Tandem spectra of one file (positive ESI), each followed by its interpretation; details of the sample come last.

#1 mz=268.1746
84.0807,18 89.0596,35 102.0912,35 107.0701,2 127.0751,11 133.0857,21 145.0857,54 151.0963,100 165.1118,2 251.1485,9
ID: Best ion formula, uncertain: C11H26NO6+. (p = 0.68). It comes off at 1.9 min.
Peaks:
84.0807 C5H10N+ loss of C6H16O6
89.0596 C4H9O2+ loss of C7H17NO4
102.0912 C5H12NO+ loss of C6H14O5
127.0751 C7H11O2+ loss of C4H15NO4
133.0857 C6H13O3+ loss of C5H13NO3
145.0857 C7H13O3+ loss of C4H13NO3
151.0963 C6H15O4+ loss of C5H11NO2
251.1485 C11H23O6+ loss of NH3

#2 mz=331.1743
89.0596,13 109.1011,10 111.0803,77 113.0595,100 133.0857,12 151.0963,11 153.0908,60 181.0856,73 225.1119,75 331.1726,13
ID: Best ion formula, uncertain: C16H27O7+. (p = 0.75). It comes off at 2.3 min.
Peaks:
89.0596 C4H9O2+
109.1011 C8H13+
111.0803 C7H11O+
113.0595 C6H9O2+
133.0857 C6H13O3+ loss of C10H14O4
151.0963 C6H15O4+ loss of C10H12O3
153.0908 C9H13O2+ loss of C7H14O5
181.0856 C10H13O3+ loss of C6H14O4
225.1119 C12H17O4+ loss of C4H10O3
331.1726 precursor

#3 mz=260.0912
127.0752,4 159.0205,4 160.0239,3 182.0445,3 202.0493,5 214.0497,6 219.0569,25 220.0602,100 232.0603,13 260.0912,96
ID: Best ion formula, uncertain: C14H14NO4+. (p = 0.75). It comes off at 2.9 min.
Peaks:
202.0493 C11H8NO3+ loss of C3H6O
214.0497 C12H8NO3+ loss of C2H6O
220.0602 C11H10NO4+ loss of C3H4
232.0603 C12H10NO4+ loss of C2H4
260.0912 precursor

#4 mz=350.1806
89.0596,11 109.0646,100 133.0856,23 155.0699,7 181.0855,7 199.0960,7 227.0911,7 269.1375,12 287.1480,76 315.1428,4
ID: Ion C15H28NO8+, likely [M+NH4]+ of C15H24O8; structure open. (p = 0.95). It comes off at 2.1 min.
Peaks:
89.0596 C4H9O2+
109.0646 C7H9O+
133.0856 C6H13O3+
155.0699 C8H11O3+ loss of C7H17NO5
181.0855 C10H13O3+ loss of C5H15NO5
199.0960 C10H15O4+ loss of C5H13NO4
269.1375 C14H21O5+ loss of CH7NO3
287.1480 C14H23O6+ loss of CH5NO2
315.1428 C15H23O7+ loss of H2O + NH3

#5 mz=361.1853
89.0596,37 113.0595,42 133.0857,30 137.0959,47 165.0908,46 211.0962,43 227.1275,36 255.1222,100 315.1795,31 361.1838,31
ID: Best ion formula, uncertain: C17H29O8+. (p = 0.86). It comes off at 2.3 min.
Peaks:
89.0596 C4H9O2+
113.0595 C6H9O2+
133.0857 C6H13O3+
137.0959 C9H13O+
165.0908 C10H13O2+ loss of C7H16O6
211.0962 C11H15O4+ loss of C6H14O4
227.1275 C12H19O4+ loss of C5H10O4
255.1222 C13H19O5+ loss of C4H10O3
315.1795 C16H27O6+ loss of CH2O2
361.1838 precursor

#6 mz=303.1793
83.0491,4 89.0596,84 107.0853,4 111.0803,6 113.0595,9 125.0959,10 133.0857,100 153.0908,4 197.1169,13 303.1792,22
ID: Composition C15H27O6+; not identified further. (p = 0.95). It comes off at 2.8 min.
Peaks:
89.0596 C4H9O2+
107.0853 C8H11+ loss of C7H16O6
111.0803 C7H11O+ loss of C8H16O5
113.0595 C6H9O2+ loss of C9H18O4
125.0959 C8H13O+ loss of C7H14O5
133.0857 C6H13O3+ loss of C9H14O3
153.0908 C9H13O2+ loss of C6H14O4
197.1169 C11H17O3+ loss of C4H10O3
303.1792 precursor

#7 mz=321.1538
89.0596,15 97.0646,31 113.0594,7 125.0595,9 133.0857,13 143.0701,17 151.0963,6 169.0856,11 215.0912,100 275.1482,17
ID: Ion C14H25O8+, likely [M+H]+ of C14H24O8; structure open. (p = 0.88). It comes off at 2.0 min.
Peaks:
89.0596 C4H9O2+
97.0646 C6H9O+
113.0594 C6H9O2+
125.0595 C7H9O2+ loss of C7H16O6
133.0857 C6H13O3+ loss of C8H12O5
143.0701 C7H11O3+ loss of C7H14O5
151.0963 C6H15O4+ loss of C8H10O4
169.0856 C9H13O3+ loss of C5H12O5
215.0912 C10H15O5+ loss of C4H10O3
275.1482 C13H23O6+ loss of CH2O2

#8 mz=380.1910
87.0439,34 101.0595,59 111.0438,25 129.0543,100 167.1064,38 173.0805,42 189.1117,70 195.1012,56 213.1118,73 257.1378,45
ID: Ion C16H30NO9+, likely [M+NH4]+ of C16H26O9; structure open. (p = 0.86). It comes off at 2.4 min.
Peaks:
87.0439 C4H7O2+
101.0595 C5H9O2+
111.0438 C6H7O2+
129.0543 C6H9O3+
167.1064 C10H15O2+
173.0805 C8H13O4+
189.1117 C9H17O4+ loss of C7H13NO5
195.1012 C11H15O3+ loss of C5H15NO6
213.1118 C11H17O4+ loss of C5H13NO5
257.1378 C13H21O5+ loss of C3H9NO4

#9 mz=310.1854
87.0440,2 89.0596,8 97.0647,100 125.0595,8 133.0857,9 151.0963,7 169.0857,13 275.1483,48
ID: Ion C13H28NO7+, likely [M+NH4]+ of C13H24O7; structure open. (p = 0.99). It comes off at 1.8 min.
Peaks:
89.0596 C4H9O2+
97.0647 C6H9O+
125.0595 C7H9O2+ loss of C6H19NO5
133.0857 C6H13O3+ loss of C7H15NO4
151.0963 C6H15O4+ loss of C7H13NO3
169.0857 C9H13O3+ loss of C4H15NO4
275.1483 C13H23O6+ loss of H2O + NH3

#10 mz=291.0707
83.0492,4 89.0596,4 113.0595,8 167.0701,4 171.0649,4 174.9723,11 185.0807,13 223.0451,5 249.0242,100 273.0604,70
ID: The ion is best explained as C11H15O9+. It comes off at 2.0 min.
Peaks:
89.0596 C4H9O2+
113.0595 C6H9O2+ loss of C5H6O7
185.0807 C9H13O4+ loss of C2H2O5
223.0451 C7H11O8+ loss of C4H4O
249.0242 C8H9O9+ loss of C3H6
273.0604 C11H13O8+ loss of H2O

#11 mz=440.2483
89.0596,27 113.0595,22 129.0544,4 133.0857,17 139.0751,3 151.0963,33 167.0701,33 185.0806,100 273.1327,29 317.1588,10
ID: Ion C19H38NO10+, likely [M+NH4]+ of C19H34O10; structure open. (p = 0.97). It comes off at 2.6 min.
Peaks:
89.0596 C4H9O2+
113.0595 C6H9O2+
129.0544 C6H9O3+
133.0857 C6H13O3+
151.0963 C6H15O4+
167.0701 C9H11O3+
185.0806 C9H13O4+

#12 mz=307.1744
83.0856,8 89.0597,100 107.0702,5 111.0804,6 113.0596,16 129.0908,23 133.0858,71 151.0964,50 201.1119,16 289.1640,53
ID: Ion C14H27O7+, likely [M+H]+ of C14H26O7; structure open. (p = 0.98). It comes off at 2.6 min.
Peaks:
83.0856 C6H11+
89.0597 C4H9O2+
107.0702 C4H11O3+
111.0804 C7H11O+ loss of C7H16O6
113.0596 C6H9O2+ loss of C8H18O5
129.0908 C7H13O2+ loss of C7H14O5
133.0858 C6H13O3+ loss of C8H14O4
151.0964 C6H15O4+ loss of C8H12O3
201.1119 C10H17O4+ loss of C4H10O3
289.1640 C14H25O6+ loss of H2O

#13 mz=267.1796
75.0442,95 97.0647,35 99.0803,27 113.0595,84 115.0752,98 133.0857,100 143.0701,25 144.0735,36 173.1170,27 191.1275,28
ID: Ion C12H27O6+, likely [M+H]+ of C12H26O6; structure open. (p = 0.96). It comes off at 1.8 min.
Possible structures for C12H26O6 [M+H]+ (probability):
1-[2,3-bis(2-hydroxypropoxy)propoxy]propan-2-ol, CC(O)COCC(COCC(C)O)OCC(C)O (0.17)
CC(O)COCC(O)COCC(C)OCC(C)O (in silico) (0.07)
3-[2,3-bis(3-hydroxypropoxy)propoxy]propan-1-ol, OCCCOCC(COCCCO)OCCCO (0.04)
2-[2,3-bis(2-hydroxypropoxy)propoxy]propan-1-ol, CC(O)COCC(COC(C)CO)OCC(C)O (0.04)
other (0.68)
Peaks:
75.0442 C3H7O2+ loss of C9H20O4
97.0647 C6H9O+ loss of C6H18O5
99.0803 C6H11O+ loss of C6H16O5
113.0595 C6H9O2+ loss of C6H18O4
115.0752 C6H11O2+ loss of C6H16O4
133.0857 C6H13O3+ loss of C6H14O3
143.0701 C7H11O3+ loss of C5H16O3
173.1170 C9H17O3+ loss of C3H10O3
191.1275 C9H19O4+ loss of C3H8O2

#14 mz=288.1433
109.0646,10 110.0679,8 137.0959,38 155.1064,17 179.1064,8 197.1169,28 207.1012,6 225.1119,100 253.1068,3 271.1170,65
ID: Ion C13H22NO6+, likely [M+NH4]+ of C13H18O6; structure open. (p = 0.96). It comes off at 2.1 min.
Peaks:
109.0646 C7H9O+ loss of C6H13NO5
137.0959 C9H13O+ loss of C4H9NO5
155.1064 C9H15O2+ loss of C4H7NO4
179.1064 C11H15O2+ loss of C2H7NO4
197.1169 C11H17O3+ loss of C2H5NO3
207.1012 C12H15O3+ loss of CH7NO3
225.1119 C12H17O4+ loss of CH5NO2
271.1170 C13H19O6+ loss of NH3

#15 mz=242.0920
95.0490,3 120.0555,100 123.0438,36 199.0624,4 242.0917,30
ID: Ion C13H12N3O2+, likely [M+H]+ of C13H11N3O2; structure open. (p = 0.85). It comes off at 2.8 min.
Possible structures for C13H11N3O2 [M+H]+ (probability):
2-(benzotriazol-2-yl)-4-methoxyphenol, COc1ccc(O)c(-n2nc3ccccc3n2)c1 (in silico) (0.06)
3-(benzotriazol-2-yl)-5-methylbenzene-1,2-diol, Cc1cc(O)c(O)c(-n2nc3ccccc3n2)c1 (0.05)
4-(benzotriazol-2-yl)-2-methylbenzene-1,3-diol, Cc1c(O)ccc(-n2nc3ccccc3n2)c1O (0.04)
other (0.85)
Peaks:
120.0555 C6H6N3+ loss of C7H6O2
123.0438 C7H7O2+ loss of C6H5N3
242.0917 precursor

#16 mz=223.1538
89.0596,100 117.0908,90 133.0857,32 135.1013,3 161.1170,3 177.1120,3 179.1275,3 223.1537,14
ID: Composition C10H23O5+; not identified further. Likely class: Organooxygen compounds. (p = 1.00). It comes off at 1.8 min.
Peaks:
89.0596 C4H9O2+ loss of C6H14O3
117.0908 C6H13O2+ loss of C4H10O3
133.0857 C6H13O3+ loss of C4H10O2
223.1537 precursor

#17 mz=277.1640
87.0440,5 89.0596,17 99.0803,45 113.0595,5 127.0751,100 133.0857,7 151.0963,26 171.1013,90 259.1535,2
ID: Ion C13H25O6+, likely [M+H]+ of C13H24O6; structure open. (p = 0.99). It comes off at 2.4 min.
Peaks:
87.0440 C4H7O2+ loss of C9H18O4
89.0596 C4H9O2+ loss of C9H16O4
99.0803 C6H11O+ loss of C7H14O5
113.0595 C6H9O2+ loss of C7H16O4
127.0751 C7H11O2+ loss of C6H14O4
133.0857 C6H13O3+ loss of C7H12O3
151.0963 C6H15O4+ loss of C7H10O2
171.1013 C9H15O3+ loss of C4H10O3

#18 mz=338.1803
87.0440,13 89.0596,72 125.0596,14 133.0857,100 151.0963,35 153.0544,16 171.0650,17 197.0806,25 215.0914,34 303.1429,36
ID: Ion C14H28NO8+, likely [M+NH4]+ of C14H24O8; structure open. (p = 0.99). It comes off at 2.0 min.
Peaks:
87.0440 C4H7O2+
89.0596 C4H9O2+
125.0596 C7H9O2+
133.0857 C6H13O3+
151.0963 C6H15O4+ loss of C8H13NO4
153.0544 C8H9O3+ loss of C6H19NO5
171.0650 C8H11O4+ loss of C6H17NO4
303.1429 C14H23O7+ loss of H2O + NH3

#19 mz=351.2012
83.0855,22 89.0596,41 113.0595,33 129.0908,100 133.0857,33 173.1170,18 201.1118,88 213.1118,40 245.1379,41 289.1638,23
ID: Best ion formula, uncertain: C16H31O8+. (p = 0.57). It comes off at 2.6 min.
Possible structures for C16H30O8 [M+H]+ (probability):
O=C(O)CCCCCCC(=O)OCCOCCOCCOCCO (0.31)
other (0.69)
Peaks:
83.0855 C6H11+
89.0596 C4H9O2+
113.0595 C6H9O2+
129.0908 C7H13O2+
133.0857 C6H13O3+
173.1170 C9H17O3+ loss of C7H14O5
201.1118 C10H17O4+ loss of C6H14O4
245.1379 C12H21O5+ loss of C4H10O3
289.1638 C14H25O6+ loss of C2H6O2

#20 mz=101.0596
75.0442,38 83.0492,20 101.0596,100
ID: Composition C5H9O2+; not identified further. Possibly formed in the source. (p = 0.95). It comes off at 1.7 min.
Peaks:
75.0442 C3H7O2+ loss of C2H2
83.0492 C5H7O+ loss of H2O
101.0596 precursor

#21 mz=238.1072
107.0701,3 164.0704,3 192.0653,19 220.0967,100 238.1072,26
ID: Ion C12H16NO4+, likely [M+H]+ of C12H15NO4; structure open. (p = 0.85). It comes off at 2.1 min.
Peaks:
192.0653 C10H10NO3+ loss of C2H6O
220.0967 C12H14NO3+ loss of H2O
238.1072 precursor

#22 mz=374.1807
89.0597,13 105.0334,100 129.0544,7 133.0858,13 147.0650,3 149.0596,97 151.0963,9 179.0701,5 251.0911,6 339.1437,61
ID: Best ion formula, uncertain: C17H28NO8+. (p = 0.67). It comes off at 2.8 min.
Possible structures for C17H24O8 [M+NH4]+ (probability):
O=C(O)COCCOCCOCCOCCOC(=O)c1ccccc1 (0.14)
other (0.86)
Peaks:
89.0597 C4H9O2+
105.0334 C7H5O+
129.0544 C6H9O3+
133.0858 C6H13O3+
149.0596 C9H9O2+
151.0963 C6H15O4+
179.0701 C10H11O3+ loss of C7H17NO5
339.1437 C17H23O7+ loss of H2O + NH3

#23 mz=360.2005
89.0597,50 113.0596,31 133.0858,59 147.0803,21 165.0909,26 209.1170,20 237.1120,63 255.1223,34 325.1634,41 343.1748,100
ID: Best ion formula, uncertain: C17H30NO7+. (p = 0.81). It comes off at 2.7 min.
Peaks:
89.0597 C4H9O2+
113.0596 C6H9O2+
133.0858 C6H13O3+
147.0803 C10H11O+
165.0909 C10H13O2+ loss of C7H17NO5
209.1170 C12H17O3+ loss of C5H13NO4
255.1223 C13H19O5+ loss of C4H11NO2
325.1634 C17H25O6+ loss of H2O + NH3
343.1748 C17H27O7+ loss of NH3

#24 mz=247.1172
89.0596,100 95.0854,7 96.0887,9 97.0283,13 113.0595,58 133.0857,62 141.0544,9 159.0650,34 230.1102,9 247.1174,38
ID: Best ion formula, uncertain: C11H19O6+. (p = 0.60). It comes off at 1.8 min.
Peaks:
89.0596 C4H9O2+ loss of C7H10O4
95.0854 C7H11+ loss of C4H8O6
97.0283 C5H5O2+ loss of C6H14O4
113.0595 C6H9O2+ loss of C5H10O4
133.0857 C6H13O3+ loss of C5H6O3
141.0544 C7H9O3+ loss of C4H10O3
159.0650 C7H11O4+ loss of C4H8O2
247.1174 precursor

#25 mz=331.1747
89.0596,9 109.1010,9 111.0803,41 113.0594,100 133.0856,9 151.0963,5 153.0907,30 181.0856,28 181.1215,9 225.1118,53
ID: Best ion formula, uncertain: C16H27O7+. (p = 0.75). It comes off at 2.8 min.
Peaks:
89.0596 C4H9O2+
109.1010 C8H13+
111.0803 C7H11O+
113.0594 C6H9O2+
133.0856 C6H13O3+ loss of C10H14O4
151.0963 C6H15O4+ loss of C10H12O3
153.0907 C9H13O2+ loss of C7H14O5
181.0856 C10H13O3+ loss of C6H14O4
181.1215 C11H17O2+ loss of C5H10O5
225.1118 C12H17O4+ loss of C4H10O3

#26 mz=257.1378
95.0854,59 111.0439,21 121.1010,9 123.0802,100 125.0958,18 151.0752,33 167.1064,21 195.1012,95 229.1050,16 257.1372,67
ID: Best ion formula, uncertain: C13H21O5+. (p = 0.83). It comes off at 2.2 min.
Peaks:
95.0854 C7H11+ loss of C6H10O5
111.0439 C6H7O2+ loss of C7H14O3
121.1010 C9H13+ loss of C4H8O5
123.0802 C8H11O+ loss of C5H10O4
125.0958 C8H13O+ loss of C5H8O4
151.0752 C9H11O2+ loss of C4H10O3
167.1064 C10H15O2+ loss of C3H6O3
195.1012 C11H15O3+ loss of C2H6O2
257.1372 precursor

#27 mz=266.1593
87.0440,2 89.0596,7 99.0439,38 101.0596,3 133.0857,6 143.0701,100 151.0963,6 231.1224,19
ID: Composition C11H24NO6+; not identified further. (p = 1.00). It comes off at 1.7 min.
Peaks:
89.0596 C4H9O2+ loss of C7H15NO4
99.0439 C5H7O2+ loss of C6H17NO4
133.0857 C6H13O3+ loss of C5H11NO3
143.0701 C7H11O3+ loss of C4H13NO3
151.0963 C6H15O4+ loss of C5H9NO2
231.1224 C11H19O5+ loss of H2O + NH3

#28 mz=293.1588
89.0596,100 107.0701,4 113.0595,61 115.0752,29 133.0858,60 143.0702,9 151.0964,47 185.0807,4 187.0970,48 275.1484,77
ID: Ion C13H25O7+, likely [M+H]+ of C13H24O7; structure open. (p = 0.80). It comes off at 2.4 min.
Peaks:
89.0596 C4H9O2+
107.0701 C4H11O3+ loss of C9H14O4
113.0595 C6H9O2+ loss of C7H16O5
115.0752 C6H11O2+ loss of C7H14O5
133.0858 C6H13O3+ loss of C7H12O4
143.0702 C7H11O3+ loss of C6H14O4
151.0964 C6H15O4+ loss of C7H10O3
187.0970 C9H15O4+ loss of C4H10O3
275.1484 C13H23O6+ loss of H2O

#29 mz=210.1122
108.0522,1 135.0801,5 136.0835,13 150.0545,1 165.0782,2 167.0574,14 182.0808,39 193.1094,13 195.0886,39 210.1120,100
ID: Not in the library, but it fragments like m-Cumenyl methylcarbamate (CNC(=O)Oc1cccc(C(C)C)c1) offset by +15.9949 = +O. Likely C11H15NO3, observed as [M+H]+. Likely change: an extra oxygen (hydroxylated or oxidized form). The scaffold is a hypothesis. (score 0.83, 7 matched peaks). It comes off at 1.9 min.
Peaks:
150.0545 C8H8NO2+ loss of C3H8O
167.0574 C8H9NO3+•
182.0808 C9H12NO3+ loss of C2H4
195.0886 C10H13NO3+•
210.1120 precursor

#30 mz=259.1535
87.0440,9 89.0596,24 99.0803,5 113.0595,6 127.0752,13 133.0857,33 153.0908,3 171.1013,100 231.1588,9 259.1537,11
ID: Composition C13H23O5+; not identified further. (p = 0.96). It comes off at 2.3 min.
Peaks:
87.0440 C4H7O2+ loss of C9H16O3
89.0596 C4H9O2+ loss of C9H14O3
99.0803 C6H11O+ loss of C7H12O4
113.0595 C6H9O2+ loss of C7H14O3
127.0752 C7H11O2+ loss of C6H12O3
133.0857 C6H13O3+ loss of C7H10O2
171.1013 C9H15O3+ loss of C4H8O2
231.1588 C12H23O4+ loss of CO
259.1537 precursor

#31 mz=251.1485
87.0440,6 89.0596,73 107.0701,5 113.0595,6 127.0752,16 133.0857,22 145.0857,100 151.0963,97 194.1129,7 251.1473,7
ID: Ion C11H23O6+, likely [M+H]+ of C11H22O6; structure open. (p = 0.97). It comes off at 1.9 min.
Peaks:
87.0440 C4H7O2+ loss of C7H16O4
89.0596 C4H9O2+ loss of C7H14O4
107.0701 C4H11O3+ loss of C7H12O3
113.0595 C6H9O2+ loss of C5H14O4
127.0752 C7H11O2+ loss of C4H12O4
133.0857 C6H13O3+ loss of C5H10O3
145.0857 C7H13O3+ loss of C4H10O3
151.0963 C6H15O4+ loss of C5H8O2
251.1473 precursor

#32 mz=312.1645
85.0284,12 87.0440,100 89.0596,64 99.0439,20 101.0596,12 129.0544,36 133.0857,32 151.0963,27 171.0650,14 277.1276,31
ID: Ion C12H26NO8+, likely [M+NH4]+ of C12H22O8; structure open. (p = 0.97). It comes off at 1.7 min.
Peaks:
85.0284 C4H5O2+
87.0440 C4H7O2+
89.0596 C4H9O2+
99.0439 C5H7O2+
101.0596 C5H9O2+
129.0544 C6H9O3+ loss of C6H17NO5
133.0857 C6H13O3+ loss of C6H13NO5
151.0963 C6H15O4+ loss of C6H11NO4
171.0650 C8H11O4+ loss of C4H15NO4
277.1276 C12H21O7+ loss of H2O + NH3

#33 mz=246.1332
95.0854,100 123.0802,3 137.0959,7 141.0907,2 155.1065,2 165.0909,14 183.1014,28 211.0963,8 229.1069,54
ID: Ion C11H20NO5+, likely [M+NH4]+ of C11H16O5; structure open. (p = 0.99). It comes off at 1.9 min.
Peaks:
95.0854 C7H11+ loss of C4H9NO5
137.0959 C9H13O+ loss of C2H7NO4
165.0909 C10H13O2+ loss of CH7NO3
183.1014 C10H15O3+ loss of CH5NO2
211.0963 C11H15O4+ loss of H2O + NH3
229.1069 C11H17O5+ loss of NH3

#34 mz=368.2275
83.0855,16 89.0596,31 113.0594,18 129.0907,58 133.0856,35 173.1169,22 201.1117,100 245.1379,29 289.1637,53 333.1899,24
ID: Ion C16H34NO8+, likely [M+NH4]+ of C16H30O8; structure open. (p = 0.93). It comes off at 2.6 min.
Possible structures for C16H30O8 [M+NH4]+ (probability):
O=C(O)CCCCCCC(=O)OCCOCCOCCOCCO (0.48)
O=C(CCCCCCC(=O)OCCOCCO)OCCOCCO (in silico) (0.05)
other (0.47)
Peaks:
83.0855 C6H11+
89.0596 C4H9O2+
113.0594 C6H9O2+
129.0907 C7H13O2+
133.0856 C6H13O3+
173.1169 C9H17O3+ loss of C7H17NO5
201.1117 C10H17O4+ loss of C6H17NO4
289.1637 C14H25O6+ loss of C2H9NO2
333.1899 C16H29O7+ loss of H2O + NH3

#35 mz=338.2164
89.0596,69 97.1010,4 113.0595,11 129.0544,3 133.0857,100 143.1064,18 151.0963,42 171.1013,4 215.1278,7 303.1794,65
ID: Ion C15H32NO7+, likely [M+NH4]+ of C15H28O7; structure open. (p = 0.97). It comes off at 2.8 min.
Peaks:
89.0596 C4H9O2+
113.0595 C6H9O2+
133.0857 C6H13O3+
143.1064 C8H15O2+ loss of C7H17NO5
151.0963 C6H15O4+ loss of C9H17NO3
171.1013 C9H15O3+ loss of C6H17NO4
303.1794 C15H27O6+ loss of H2O + NH3

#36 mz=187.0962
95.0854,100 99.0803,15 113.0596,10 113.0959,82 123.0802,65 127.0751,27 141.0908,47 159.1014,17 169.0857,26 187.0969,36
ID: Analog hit: Hydroxyphenyllactic acid | O=C(O)C(O)Cc1ccc(O)cc1 | [M+H]+ | delta +4.0313 | +H4. Ion C9H15O4+, neutral C9H14O4. The scaffold is a hypothesis. It comes off at 2.1 min.
Peaks:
95.0854 C7H11+ loss of C2H4O4
99.0803 C6H11O+ loss of C3H4O3
113.0596 C6H9O2+ loss of C3H6O2
113.0959 C7H13O+ loss of C2H2O3
123.0802 C8H11O+ loss of CH2O2 + H2O
127.0751 C7H11O2+ loss of C2H4O2
141.0908 C8H13O2+ loss of CH2O2
169.0857 C9H13O3+ loss of H2O
187.0969 precursor

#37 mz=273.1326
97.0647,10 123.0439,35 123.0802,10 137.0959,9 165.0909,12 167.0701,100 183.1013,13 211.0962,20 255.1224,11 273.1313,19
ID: Best ion formula, uncertain: C13H21O6+. (p = 0.84). It comes off at 2.0 min.
Peaks:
97.0647 C6H9O+ loss of C7H12O5
123.0439 C7H7O2+ loss of C6H14O4
123.0802 C8H11O+ loss of C5H10O5
137.0959 C9H13O+ loss of C4H8O5
165.0909 C10H13O2+ loss of C3H8O4
167.0701 C9H11O3+ loss of C4H10O3
183.1013 C10H15O3+ loss of C3H6O3
211.0962 C11H15O4+ loss of C2H6O2
255.1224 C13H19O5+ loss of H2O
273.1313 precursor

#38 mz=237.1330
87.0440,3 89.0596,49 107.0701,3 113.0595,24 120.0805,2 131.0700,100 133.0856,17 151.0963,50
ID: Ion C10H21O6+, likely [M+H]+ of C10H20O6; structure open. (p = 0.99). It comes off at 1.5 min.
Possible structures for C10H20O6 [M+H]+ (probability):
CC(O)CC(=O)OCCOCCOCCO (in silico) (0.08)
O=C(CCCO)OCCOCCOCCO (in silico) (0.07)
other (0.85)
Peaks:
89.0596 C4H9O2+ loss of C6H12O4
113.0595 C6H9O2+ loss of C4H12O4
131.0700 C6H11O3+ loss of C4H10O3
133.0856 C6H13O3+ loss of C4H8O3
151.0963 C6H15O4+ loss of C4H6O2

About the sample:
Organism: Homo sapiens
Instrument: Q Exactive
Preparation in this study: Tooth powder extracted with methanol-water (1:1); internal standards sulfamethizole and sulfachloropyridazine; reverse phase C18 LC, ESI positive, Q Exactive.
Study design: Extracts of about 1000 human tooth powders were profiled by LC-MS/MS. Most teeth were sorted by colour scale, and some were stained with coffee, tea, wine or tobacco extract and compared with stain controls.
Clinical group: no disease reported
Method: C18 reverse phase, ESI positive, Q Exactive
Extract: methanol-water (1:1)
Material: tooth powder
Data set: phase2 1000 teeth
